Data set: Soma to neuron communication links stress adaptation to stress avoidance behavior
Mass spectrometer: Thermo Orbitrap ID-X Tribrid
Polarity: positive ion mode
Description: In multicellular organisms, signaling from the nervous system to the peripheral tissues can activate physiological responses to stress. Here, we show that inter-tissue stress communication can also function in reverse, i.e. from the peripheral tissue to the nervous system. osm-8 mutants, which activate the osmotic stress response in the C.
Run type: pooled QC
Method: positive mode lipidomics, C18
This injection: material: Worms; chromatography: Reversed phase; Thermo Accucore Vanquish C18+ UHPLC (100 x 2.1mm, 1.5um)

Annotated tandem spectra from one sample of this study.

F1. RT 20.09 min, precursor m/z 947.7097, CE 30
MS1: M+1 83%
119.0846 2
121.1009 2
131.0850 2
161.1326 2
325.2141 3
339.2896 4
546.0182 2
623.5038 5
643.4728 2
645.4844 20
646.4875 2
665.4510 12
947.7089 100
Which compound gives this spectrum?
Peaks explained: 665.4510 C43H62NaO4+, 645.4844 C41H66NaO4+, 623.5038 C41H67O4+. C61H96NaO6+; most likely C61H96O6 as [M+Na]+. No structure assigned. Likely class: Glycerolipids. Estimated probability 0.97.

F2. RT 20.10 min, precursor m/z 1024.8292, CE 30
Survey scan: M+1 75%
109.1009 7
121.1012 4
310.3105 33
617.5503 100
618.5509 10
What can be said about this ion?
Fragments: 617.5503 C40H73O4+, 310.3105 C20H40NO+, 109.1009 C8H13+. C60H115NO9P+; most likely C60H114NO9P as [M+H]+. No structure assigned. Likely class: Glycerophospholipids. Estimated probability 0.96.
Candidates for C60H114NO9P [M+H]+, with the chance of each: CCCCCCCCC=CCCCCCCCC(=O)OC(COC(=O)CCCCCCCC=CCCCCCCCCC)COP(=O)(O)OCCNC(=O)CCCCCCCCCCCCCCCCC (in silico) 0.06; CCCCCCCCC=CCCCCCCCC(=O)OCC(COP(=O)(O)OCCNC(=O)CCCCCCCCCCCCCCCCC)OC(=O)CCCCCCCC=CCCCCCCCCC (in silico) 0.05; none of these 0.89

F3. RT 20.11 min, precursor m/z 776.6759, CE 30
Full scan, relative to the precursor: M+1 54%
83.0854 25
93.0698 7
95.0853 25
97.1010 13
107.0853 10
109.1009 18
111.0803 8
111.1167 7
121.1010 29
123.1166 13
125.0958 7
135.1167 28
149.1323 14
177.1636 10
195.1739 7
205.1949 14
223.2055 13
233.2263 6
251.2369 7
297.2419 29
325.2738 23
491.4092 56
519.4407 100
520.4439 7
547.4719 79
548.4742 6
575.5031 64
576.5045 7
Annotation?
Main product ions: 575.5031 C37H67O4+, 547.4719 C35H63O4+, 519.4407 C33H59O4+, 491.4092 C31H55O4+. [M+NH4]+ of TG 45:3, C48H86O6 (rule-based lipid annotation).

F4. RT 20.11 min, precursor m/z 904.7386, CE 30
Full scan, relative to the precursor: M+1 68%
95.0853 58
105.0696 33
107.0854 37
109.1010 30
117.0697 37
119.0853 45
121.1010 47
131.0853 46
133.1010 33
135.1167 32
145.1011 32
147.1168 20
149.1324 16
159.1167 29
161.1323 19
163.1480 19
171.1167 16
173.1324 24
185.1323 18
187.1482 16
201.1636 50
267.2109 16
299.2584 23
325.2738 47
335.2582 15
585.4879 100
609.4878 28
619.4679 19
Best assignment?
triacylglycerol; TG 55:9; C58H94O6; [M+NH4]+.

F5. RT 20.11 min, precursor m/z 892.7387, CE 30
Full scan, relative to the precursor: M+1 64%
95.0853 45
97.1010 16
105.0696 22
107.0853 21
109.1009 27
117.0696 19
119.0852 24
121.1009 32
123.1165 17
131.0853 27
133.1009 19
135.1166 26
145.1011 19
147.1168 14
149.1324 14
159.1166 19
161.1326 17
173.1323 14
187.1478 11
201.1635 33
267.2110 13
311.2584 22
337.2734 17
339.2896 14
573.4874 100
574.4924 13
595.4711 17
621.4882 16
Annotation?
Fragments: 573.4874 C37H65O4+, 95.0853 C7H11+. [M+NH4]+ of TG 54:8, C57H94O6 (rule-based lipid annotation).

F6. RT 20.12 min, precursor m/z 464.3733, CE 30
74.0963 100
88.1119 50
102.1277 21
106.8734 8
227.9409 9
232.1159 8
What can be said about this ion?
Assigned ions: 102.1277 C6H16N+, 88.1119 C5H14N+, 74.0963 C4H12N+. Ion formula C28H50NO4+; adduct and structure open. Estimated probability 0.98.

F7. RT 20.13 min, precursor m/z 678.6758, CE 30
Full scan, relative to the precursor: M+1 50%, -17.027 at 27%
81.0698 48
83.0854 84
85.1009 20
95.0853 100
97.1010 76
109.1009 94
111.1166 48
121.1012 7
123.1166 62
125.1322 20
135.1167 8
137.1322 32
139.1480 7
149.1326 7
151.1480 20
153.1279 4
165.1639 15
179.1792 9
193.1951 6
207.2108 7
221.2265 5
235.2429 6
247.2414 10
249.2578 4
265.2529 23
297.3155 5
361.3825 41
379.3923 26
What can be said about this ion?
Peaks explained: 109.1009 C8H13+, 95.0853 C7H11+, 83.0854 C6H11+. Ion formula C44H88NO3+; adduct and structure open. Estimated probability 1.00.

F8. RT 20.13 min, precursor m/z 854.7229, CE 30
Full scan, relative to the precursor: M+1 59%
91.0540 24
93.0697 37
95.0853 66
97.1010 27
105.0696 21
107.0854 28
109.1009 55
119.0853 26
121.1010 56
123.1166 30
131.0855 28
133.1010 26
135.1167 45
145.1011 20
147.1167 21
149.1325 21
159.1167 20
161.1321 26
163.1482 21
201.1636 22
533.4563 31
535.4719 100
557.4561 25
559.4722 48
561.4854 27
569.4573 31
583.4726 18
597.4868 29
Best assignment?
Fragment formulas: 535.4719 C34H63O4+, 121.1010 C9H13+, 95.0853 C7H11+. Lipid: TG 51:6 (C54H92O6, [M+NH4]+).

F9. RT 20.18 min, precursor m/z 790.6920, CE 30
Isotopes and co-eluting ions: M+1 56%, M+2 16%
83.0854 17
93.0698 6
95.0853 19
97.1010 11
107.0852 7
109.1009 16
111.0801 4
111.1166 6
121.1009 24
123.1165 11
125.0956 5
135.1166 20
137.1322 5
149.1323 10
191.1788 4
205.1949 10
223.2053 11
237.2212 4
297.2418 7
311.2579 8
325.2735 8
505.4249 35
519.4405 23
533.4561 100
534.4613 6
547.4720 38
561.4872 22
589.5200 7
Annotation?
Fragments: 561.4872 C36H65O4+, 547.4720 C35H63O4+, 533.4561 C34H61O4+, 519.4405 C33H59O4+, 505.4249 C32H57O4+, 121.1009 C9H13+. [M+NH4]+ of TG 46:3, C49H88O6 (rule-based lipid annotation).

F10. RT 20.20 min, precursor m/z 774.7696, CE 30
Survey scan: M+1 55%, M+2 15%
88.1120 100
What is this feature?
No annotation.

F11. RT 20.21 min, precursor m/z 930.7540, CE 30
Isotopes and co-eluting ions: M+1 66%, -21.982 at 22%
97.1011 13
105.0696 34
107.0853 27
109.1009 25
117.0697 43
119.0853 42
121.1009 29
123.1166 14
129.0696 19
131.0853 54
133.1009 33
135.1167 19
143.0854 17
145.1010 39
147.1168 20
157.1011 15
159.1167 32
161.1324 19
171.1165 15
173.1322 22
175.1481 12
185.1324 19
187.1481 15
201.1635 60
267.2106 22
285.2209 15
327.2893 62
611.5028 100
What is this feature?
Assigned ions: 611.5028 C40H67O4+, 327.2893 C20H39O3+, 201.1635 C15H21+, 131.0853 C10H11+, 119.0853 C9H11+, 117.0697 C9H9+. Level 3: TG 57:10 | C60H96O6 | [M+NH4]+.

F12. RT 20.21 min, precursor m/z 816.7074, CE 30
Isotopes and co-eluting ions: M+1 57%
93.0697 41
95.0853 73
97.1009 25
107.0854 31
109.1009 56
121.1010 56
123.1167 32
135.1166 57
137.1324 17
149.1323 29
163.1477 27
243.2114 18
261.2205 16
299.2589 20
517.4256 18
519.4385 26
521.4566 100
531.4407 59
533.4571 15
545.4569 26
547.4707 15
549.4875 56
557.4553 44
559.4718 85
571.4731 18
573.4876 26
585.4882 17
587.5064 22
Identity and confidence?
Fragment formulas: 559.4718 C36H63O4+, 521.4566 C33H61O4+, 95.0853 C7H11+. Level 3: TG 48:4 | C51H90O6 | [M+NH4]+.

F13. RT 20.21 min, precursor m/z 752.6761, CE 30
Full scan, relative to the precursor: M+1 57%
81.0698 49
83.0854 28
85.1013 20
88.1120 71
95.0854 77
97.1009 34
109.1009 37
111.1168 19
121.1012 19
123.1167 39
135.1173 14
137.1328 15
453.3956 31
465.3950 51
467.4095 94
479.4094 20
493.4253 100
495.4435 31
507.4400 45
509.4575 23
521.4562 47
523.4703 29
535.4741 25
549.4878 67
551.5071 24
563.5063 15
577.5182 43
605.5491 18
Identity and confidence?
Fragment formulas: 493.4253 C31H57O4+, 467.4095 C29H55O4+. Ion formula C46H90NO6+; adduct and structure open. Likely class: Glycerolipids. Estimated probability 1.00.

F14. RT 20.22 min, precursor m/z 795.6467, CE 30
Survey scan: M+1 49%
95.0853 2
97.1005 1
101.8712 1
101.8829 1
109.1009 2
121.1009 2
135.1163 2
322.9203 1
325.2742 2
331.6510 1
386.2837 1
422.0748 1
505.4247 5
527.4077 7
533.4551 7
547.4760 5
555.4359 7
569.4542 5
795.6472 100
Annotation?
Fragment formulas: 555.4359 C34H60NaO4+, 533.4551 C34H61O4+, 505.4247 C32H57O4+, 135.1163 C10H15+, 121.1009 C9H13+, 109.1009 C8H13+. C49H88NaO6+; most likely C49H88O6 as [M+Na]+. No structure assigned. Likely class: Glycerolipids. Estimated probability 0.97.

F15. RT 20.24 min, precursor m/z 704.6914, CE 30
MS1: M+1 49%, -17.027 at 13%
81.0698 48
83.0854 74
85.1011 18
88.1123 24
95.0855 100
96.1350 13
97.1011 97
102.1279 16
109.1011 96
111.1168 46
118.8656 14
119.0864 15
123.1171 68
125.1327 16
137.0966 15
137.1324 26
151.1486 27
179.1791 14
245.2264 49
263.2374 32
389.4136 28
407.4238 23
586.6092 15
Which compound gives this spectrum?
Main product ions: 97.1011 C7H13+, 95.0855 C7H11+. Ion formula C46H90NO3+; adduct and structure open. Estimated probability 0.96.

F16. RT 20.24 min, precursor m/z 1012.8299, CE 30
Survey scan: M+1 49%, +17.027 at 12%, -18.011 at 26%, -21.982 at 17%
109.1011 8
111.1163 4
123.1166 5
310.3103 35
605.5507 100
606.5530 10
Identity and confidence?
Main product ions: 605.5507 C39H73O4+, 310.3103 C20H40NO+, 123.1166 C9H15+, 111.1163 C8H15+, 109.1011 C8H13+. C59H115NO9P+; most likely C59H114NO9P as [M+H]+. No structure assigned. Likely class: Glycerophospholipids. Estimated probability 0.95.
Candidates for C59H114NO9P [M+H]+, with the chance of each: CCCCCCCCC=CCCCCCCCC(=O)OC(COC(=O)CCCCCCCCCCCCCCCCC)COP(=O)(O)OCCNC(=O)CCCCCCCCCCCCCCCCC 0.45; CCCCCCCCC=CCCCCCCCCCCCCCCCC(=O)OC(COC(=O)CCCCCCCCC)COP(=O)(O)OCCNC(=O)CCCCCCCCCCCCCCCCC 0.03; none of these 0.52

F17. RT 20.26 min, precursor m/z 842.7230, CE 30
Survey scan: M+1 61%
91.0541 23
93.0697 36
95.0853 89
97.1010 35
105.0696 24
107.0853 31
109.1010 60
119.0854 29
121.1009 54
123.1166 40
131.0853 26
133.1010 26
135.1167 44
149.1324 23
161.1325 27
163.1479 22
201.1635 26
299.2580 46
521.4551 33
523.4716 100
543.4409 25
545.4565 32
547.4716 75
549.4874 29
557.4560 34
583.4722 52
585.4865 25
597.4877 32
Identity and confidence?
Lipid: TG 50:5 (C53H92O6, [M+NH4]+). Sum composition; the individual chains are not resolved.

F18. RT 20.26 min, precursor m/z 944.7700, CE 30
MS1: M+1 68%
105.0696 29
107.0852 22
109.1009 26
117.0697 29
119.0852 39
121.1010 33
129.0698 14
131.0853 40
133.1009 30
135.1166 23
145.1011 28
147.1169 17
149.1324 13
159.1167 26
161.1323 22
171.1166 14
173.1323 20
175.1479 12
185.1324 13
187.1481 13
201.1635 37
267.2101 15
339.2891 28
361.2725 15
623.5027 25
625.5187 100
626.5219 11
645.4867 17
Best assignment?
Main product ions: 625.5187 C41H69O4+, 201.1635 C15H21+, 133.1009 C10H13+, 131.0853 C10H11+, 121.1010 C9H13+, 119.0852 C9H11+. triacylglycerol; TG 58:10; C61H98O6; [M+NH4]+.

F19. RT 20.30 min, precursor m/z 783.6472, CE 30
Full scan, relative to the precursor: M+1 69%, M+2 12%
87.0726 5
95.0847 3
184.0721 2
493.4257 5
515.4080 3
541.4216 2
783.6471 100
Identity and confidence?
Unassigned.

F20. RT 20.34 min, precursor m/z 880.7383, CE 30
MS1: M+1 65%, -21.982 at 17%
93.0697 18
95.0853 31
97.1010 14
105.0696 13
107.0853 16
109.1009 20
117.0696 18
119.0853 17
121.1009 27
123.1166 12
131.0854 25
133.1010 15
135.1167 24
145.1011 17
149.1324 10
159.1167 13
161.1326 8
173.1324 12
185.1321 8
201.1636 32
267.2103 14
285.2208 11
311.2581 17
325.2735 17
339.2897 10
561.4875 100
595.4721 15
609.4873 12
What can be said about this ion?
[M+NH4]+ of TG 53:7, C56H94O6 (rule-based lipid annotation).
